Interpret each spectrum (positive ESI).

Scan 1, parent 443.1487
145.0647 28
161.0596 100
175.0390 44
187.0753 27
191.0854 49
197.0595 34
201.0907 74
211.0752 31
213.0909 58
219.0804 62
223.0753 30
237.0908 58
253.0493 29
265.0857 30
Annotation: C27H23O6+; most likely C27H22O6 as [M+H]+. No structure assigned. Likely class: 2-arylbenzofuran flavonoids. (p = 0.93). Observed at 11.4 min.
Structure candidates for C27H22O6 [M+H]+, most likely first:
  Mulberrofuran H, CC12C=C(c3c(O)cc(-c4cc5ccc(O)cc5o4)cc3O)CC(C1)c1ccc(O)cc1O2 60%
  other 40%
Annotated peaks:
  145.0647 = C10H9O+
  161.0596 = C10H9O2+
  175.0390 = C10H7O3+
  187.0753 = C12H11O2+
  191.0854 = C15H11+
  197.0595 = C13H9O2+
  201.0907 = C13H13O2+
  211.0752 = C14H11O2+
  213.0909 = C14H13O2+
  219.0804 = C16H11O+
  223.0753 = C15H11O2+
  237.0908 = C16H13O2+
  253.0493 = C15H9O4+
  265.0857 = C17H13O3+

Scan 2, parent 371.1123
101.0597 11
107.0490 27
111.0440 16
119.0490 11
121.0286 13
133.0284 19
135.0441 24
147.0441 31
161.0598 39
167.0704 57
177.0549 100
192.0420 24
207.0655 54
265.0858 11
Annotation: Ion formula C20H19O7+; adduct and structure open. (p = 0.90). Observed at 11.3 min.
Annotated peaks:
  101.0597 = C5H9O2+
  107.0490 = C7H7O+
  111.0440 = C6H7O2+
  119.0490 = C8H7O+
  121.0286 = C7H5O2+
  133.0284 = C8H5O2+
  135.0441 = C8H7O2+
  147.0441 = C9H7O2+
  161.0598 = C10H9O2+
  167.0704 = C9H11O3+
  177.0549 = C10H9O3+
  192.0420 = C10H8O4+•
  207.0655 = C11H11O4+
  265.0858 = C17H13O3+

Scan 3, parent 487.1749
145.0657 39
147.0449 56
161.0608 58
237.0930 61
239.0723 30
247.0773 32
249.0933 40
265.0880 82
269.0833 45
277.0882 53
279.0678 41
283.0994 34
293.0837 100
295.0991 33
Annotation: Unassigned. Observed at 11.3 min.

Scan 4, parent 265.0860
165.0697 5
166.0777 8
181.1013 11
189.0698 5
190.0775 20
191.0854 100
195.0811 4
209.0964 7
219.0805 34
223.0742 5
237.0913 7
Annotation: Ion formula C17H13O3+; adduct and structure open. (p = 1.00). Observed at 11.5 min.
Annotated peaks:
  165.0697 = C13H9+
  181.1013 = C14H13+
  189.0698 = C15H9+
  190.0775 = C15H10+•
  191.0854 = C15H11+
  209.0964 = C15H13O+
  219.0805 = C16H11O+
  223.0742 = C15H11O2+
  237.0913 = C16H13O2+

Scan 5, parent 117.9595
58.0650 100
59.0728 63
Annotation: No annotation. Observed at 11.2 min.

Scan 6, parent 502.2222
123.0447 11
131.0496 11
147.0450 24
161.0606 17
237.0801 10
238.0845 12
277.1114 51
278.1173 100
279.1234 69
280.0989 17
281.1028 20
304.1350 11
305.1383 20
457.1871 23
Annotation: Unknown. Observed at 11.4 min.

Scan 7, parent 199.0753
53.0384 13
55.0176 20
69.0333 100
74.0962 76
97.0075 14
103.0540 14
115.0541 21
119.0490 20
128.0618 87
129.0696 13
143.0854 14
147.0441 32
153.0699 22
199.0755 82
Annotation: Ion formula C13H11O2+; adduct and structure open. (p = 1.00). Observed at 11.6 min.
Annotated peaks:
  53.0384 = C4H5+
  55.0176 = C3H3O+
  69.0333 = C4H5O+
  103.0540 = C8H7+
  115.0541 = C9H7+
  119.0490 = C8H7O+
  128.0618 = C10H8+•
  129.0696 = C10H9+
  143.0854 = C11H11+
  147.0441 = C9H7O2+
  153.0699 = C12H9+
  199.0755 = C13H11O2+ precursor

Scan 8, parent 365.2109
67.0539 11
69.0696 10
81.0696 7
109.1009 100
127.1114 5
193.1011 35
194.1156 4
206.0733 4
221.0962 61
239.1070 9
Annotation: Level 4: C24H29O3+. Observed at 11.5 min.
Annotated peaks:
  67.0539 = C5H7+
  69.0696 = C5H9+
  81.0696 = C6H9+
  109.1009 = C8H13+
  127.1114 = C8H15O+
  193.1011 = C15H13+
  221.0962 = C16H13O+
  239.1070 = C16H15O2+

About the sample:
Source: Piper
Mass spectrometer: Orbitrap ID-X
Preparation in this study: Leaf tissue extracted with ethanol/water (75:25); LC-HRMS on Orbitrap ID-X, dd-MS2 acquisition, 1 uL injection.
Material: leaf
Extract: ethanol/water 75:25
Method: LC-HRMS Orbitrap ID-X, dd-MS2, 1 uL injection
Project: Piper Plants LC-HRMS Screening
